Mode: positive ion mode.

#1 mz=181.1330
70.065; 15% [C4H8N+] | 84.081; 23% [C5H10N+ (C5H7NO lost)] | 153.138; 89% [C9H17N2+ (CO lost)] | 163.086; 32% | 181.133; 100% [C10H17N2O+ (precursor)]
Annotation: Ion formula C10H17N2O+; adduct and structure open. Retention 3.3 min.
Ranked candidates for C10H16N2O [M+H]+: Smipine, O=CN1CCCCC1C1=NCCC1, p=0.09; O=C1C2CCCN2CC2CCCN12 (in silico), p=0.08; not listed, p=0.83

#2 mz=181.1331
70.065; 17% [C4H8N+] | 84.081; 23% [C5H10N+ (C5H7NO lost)] | 153.138; 100% [C9H17N2+ (CO lost)] | 163.086; 14% | 181.133; 87% [C10H17N2O+ (precursor)]
Annotation: Ion formula C10H17N2O+; adduct and structure open. Retention 3.4 min.
Ranked candidates for C10H16N2O [M+H]+: Smipine, O=CN1CCCCC1C1=NCCC1, p=0.09; O=C1C2CCCN2CC2CCCN12 (in silico), p=0.08; not listed, p=0.83

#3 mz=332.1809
72.081; 100% [C4H10N+] | 75.987; 6% | 93.953; 5% | 105.106; 4% | 114.043; 5% | 119.866; 5% | 123.842; 5% | 131.073; 4% |
171.149; 62% [C9H19N2O+] | 174.964; 5% | 179.183; 7% | 179.198; 7% | 179.223; 6% | 179.232; 5% | 199.143; 41% [C10H19N2O2+] | 224.250; 6% |
233.112; 10% [C9H17N2O5+ (C5H9NO lost)]
Annotation: Likely formula C14H25N3O6 ([M+H]+, ion C14H26N3O6+). Likely class: Polypeptides. Retention 3.4 min.
Ranked candidates for C14H25N3O6 [M+H]+: Val-Val-Asp, CC(C)C(N)C(=O)NC(C(=O)NC(CC(=O)O)C(=O)O)C(C)C, p=0.48; not listed, p=0.52

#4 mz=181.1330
70.065; 19% [C4H8N+] | 84.081; 24% [C5H10N+ (C5H7NO lost)] | 153.138; 100% [C9H17N2+ (CO lost)] | 163.086; 6% | 181.133; 85% [C10H17N2O+ (precursor)]
Annotation: Ion formula C10H17N2O+; adduct and structure open. Retention 3.4 min.
Ranked candidates for C10H16N2O [M+H]+: Smipine, O=CN1CCCCC1C1=NCCC1, p=0.09; O=C1C2CCCN2CC2CCCN12 (in silico), p=0.08; not listed, p=0.83

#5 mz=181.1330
70.065; 20% [C4H8N+] | 84.081; 24% [C5H10N+ (C5H7NO lost)] | 153.138; 100% [C9H17N2+ (CO lost)] | 181.133; 77% [C10H17N2O+ (precursor)]
Annotation: Ion formula C10H17N2O+; adduct and structure open. Retention 3.4 min.

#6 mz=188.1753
52.034; 4% | 58.066; 14% [C3H8N+] | 72.081; 100% [C4H10N+] | 99.054; 3% | 100.076; 71% [C5H10NO+ (C4H12N2 lost)] | 111.044; 4% | 112.112; 7% [C7H14N+ (C2H8N2O lost)] | 114.091; 25% [C6H12NO+ (C3H10N2 lost)] |
117.102; 7% [C5H13N2O+ (C4H9N lost)] | 123.904; 4% | 131.118; 8% [C6H15N2O+ (C3H7N lost)] | 171.149; 64% [C9H19N2O+ (NH3 lost)] | 179.233; 6% | 188.175; 68% [C9H22N3O+ (precursor)]
Annotation: Best structure, with high confidence: N8-Acetylspermidine, CC(=O)NCCCCNCCCN (C9H21N3O, [M+H]+). Likely class: Carboximidic acids and derivatives. Retention 3.4 min.
Ranked candidates for C9H21N3O [M+H]+: N8-Acetylspermidine, CC(=O)NCCCCNCCCN, p=0.93; not listed, p=0.07

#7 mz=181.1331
70.065; 16% [C4H8N+] | 84.081; 25% [C5H10N+ (C5H7NO lost)] | 153.138; 100% [C9H17N2+ (CO lost)] | 181.133; 66% [C10H17N2O+ (precursor)]
Annotation: Ion formula C10H17N2O+; adduct and structure open. Retention 3.5 min.

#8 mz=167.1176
100.076; 6% [C5H10NO+ (C4H5N lost)] | 110.035; 4% | 149.107; 100% [C9H13N2+ (H2O lost)] | 150.128; 4% | 167.118; 39% [C9H15N2O+ (precursor)]
Annotation: Likely formula C9H14N2O ([M+H]+, ion C9H15N2O+). Retention 3.5 min.

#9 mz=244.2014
100.076; 100% [C5H10NO+] | 114.091; 12% [C6H12NO+] | 128.107; 9% [C7H14NO+] | 170.056; 6% | 227.175; 5% [C12H23N2O2+ (NH3 lost)] | 244.201; 73% [C12H26N3O2+ (precursor)]
Annotation: Likely formula C12H25N3O2 ([M+H]+, ion C12H26N3O2+). Likely class: Carboxylic acids and derivatives. Retention 3.5 min.
Ranked candidates for C12H25N3O2 [M+H]+: CCC(=O)NCCCCNCCCNC(C)=O (in silico), p=0.14; CCC(=O)NCCCNCCCCNC(C)=O (in silico), p=0.03; not listed, p=0.83

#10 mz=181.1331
70.065; 15% [C4H8N+] | 84.081; 21% [C5H10N+ (C5H7NO lost)] | 153.138; 100% [C9H17N2+ (CO lost)] | 181.133; 63% [C10H17N2O+ (precursor)]
Annotation: Ion formula C10H17N2O+; adduct and structure open. Retention 3.5 min.
Ranked candidates for C10H16N2O [M+H]+: Smipine, O=CN1CCCCC1C1=NCCC1, p=0.09; O=C1C2CCCN2CC2CCCN12 (in silico), p=0.08; not listed, p=0.83

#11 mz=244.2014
100.076; 100% [C5H10NO+] | 114.091; 15% [C6H12NO+] | 128.107; 10% [C7H14NO+] | 170.056; 6% | 227.175; 5% [C12H23N2O2+ (NH3 lost)] | 244.201; 77% [C12H26N3O2+ (precursor)]
Annotation: Likely formula C12H25N3O2 ([M+H]+, ion C12H26N3O2+). Likely class: Carboxylic acids and derivatives. Retention 3.5 min.
Ranked candidates for C12H25N3O2 [M+H]+: CCC(=O)NCCCCNCCCNC(C)=O (in silico), p=0.14; CCC(=O)NCCCNCCCCNC(C)=O (in silico), p=0.03; not listed, p=0.83

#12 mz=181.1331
70.065; 19% [C4H8N+] | 84.081; 20% [C5H10N+ (C5H7NO lost)] | 153.138; 100% [C9H17N2+ (CO lost)] | 181.133; 57% [C10H17N2O+ (precursor)]
Annotation: Ion formula C10H17N2O+; adduct and structure open. Retention 3.5 min.

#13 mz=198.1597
72.081; 5% [C4H10N+] | 85.076; 23% [C4H9N2+] | 99.092; 17% [C5H11N2+ (C5H9NO lost)] | 100.076; 13% [C5H10NO+ (C5H10N2 lost)] | 114.091; 11% [C6H12NO+ (C4H8N2 lost)] | 120.080; 3% [C8H10N+ (C2H10N2O lost)] | 128.835; 3% | 179.188; 2% |
179.203; 4% | 179.225; 4% | 198.160; 100% [C10H20N3O+ (precursor)]
Annotation: Ion formula C10H20N3O+; adduct and structure open. Retention 3.5 min.

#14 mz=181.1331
70.065; 17% [C4H8N+] | 84.081; 22% [C5H10N+ (C5H7NO lost)] | 153.138; 100% [C9H17N2+ (CO lost)] | 181.133; 57% [C10H17N2O+ (precursor)]
Annotation: Ion formula C10H17N2O+; adduct and structure open. Retention 3.6 min.
Ranked candidates for C10H16N2O [M+H]+: Smipine, O=CN1CCCCC1C1=NCCC1, p=0.09; O=C1C2CCCN2CC2CCCN12 (in silico), p=0.08; not listed, p=0.83

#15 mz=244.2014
100.076; 100% [C5H10NO+] | 114.091; 42% [C6H12NO+] | 128.107; 8% [C7H14NO+] | 170.056; 8% | 227.175; 5% [C12H23N2O2+ (NH3 lost)] | 244.201; 88% [C12H26N3O2+ (precursor)]
Annotation: Likely formula C12H25N3O2 ([M+H]+, ion C12H26N3O2+). Likely class: Carboxylic acids and derivatives. Retention 3.6 min.
Ranked candidates for C12H25N3O2 [M+H]+: CCC(=O)NCCCCNCCCNC(C)=O (in silico), p=0.11; CCC(=O)NCCCNCCCCNC(C)=O (in silico), p=0.05; not listed, p=0.84

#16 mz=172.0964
55.055; 5% [C4H7+] | 57.034; 5% [C3H5O+] | 60.045; 7% [C2H6NO+] | 68.050; 3% | 69.034; 16% [C4H5O+] | 71.049; 7% [C4H7O+] | 75.991; 4% | 84.081; 4% [C5H10N+ (C3H4O3 lost)] |
85.065; 22% [C5H9O+ (C3H5NO2 lost)] | 95.049; 7% [C6H7O+ (C2H7NO2 lost)] | 96.044; 100% [C5H6NO+ (C3H8O2 lost)] | 98.060; 9% [C5H8NO+ (C3H6O2 lost)] | 106.095; 3% | 110.060; 12% [C6H8NO+ (C2H6O2 lost)] | 112.075; 6% [C6H10NO+ (C2H4O2 lost)] | 113.059; 69% [C6H9O2+ (C2H5NO lost)] |
118.114; 3% | 123.974; 3% | 123.979; 3% | 123.984; 3% | 131.070; 4% [C6H11O3+ (C2H3N lost)] | 154.086; 38% [C8H12NO2+ (H2O lost)] | 172.096; 96% [C8H14NO3+ (precursor)]
Annotation: Ion formula C8H14NO3+; adduct and structure open. Retention 3.6 min.

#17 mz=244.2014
100.076; 100% [C5H10NO+] | 114.091; 73% [C6H12NO+] | 128.106; 9% [C7H14NO+] | 179.206; 3% | 227.174; 7% [C12H23N2O2+ (NH3 lost)] | 244.201; 93% [C12H26N3O2+ (precursor)]
Annotation: Ion formula C12H26N3O2+; adduct and structure open. Likely class: Carboxylic acids and derivatives. Retention 3.6 min.

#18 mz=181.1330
70.065; 18% [C4H8N+] | 84.081; 20% [C5H10N+ (C5H7NO lost)] | 153.138; 100% [C9H17N2+ (CO lost)] | 181.133; 57% [C10H17N2O+ (precursor)]
Annotation: Ion formula C10H17N2O+; adduct and structure open. Retention 3.6 min.

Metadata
Study design: Untargeted comparative metabolomics of C. elegans wild type and hacl-1 alpha-oxidation mutants, including citronellic acid supplementation and cyclopropane-lipid-deficient bacterial diet. These runs are pooled samples used for MS/MS acquisition.
Sample metadata: method: positive ionization, MS/MS, C18 HPLC-HRMS; run type: pooled QC
Title: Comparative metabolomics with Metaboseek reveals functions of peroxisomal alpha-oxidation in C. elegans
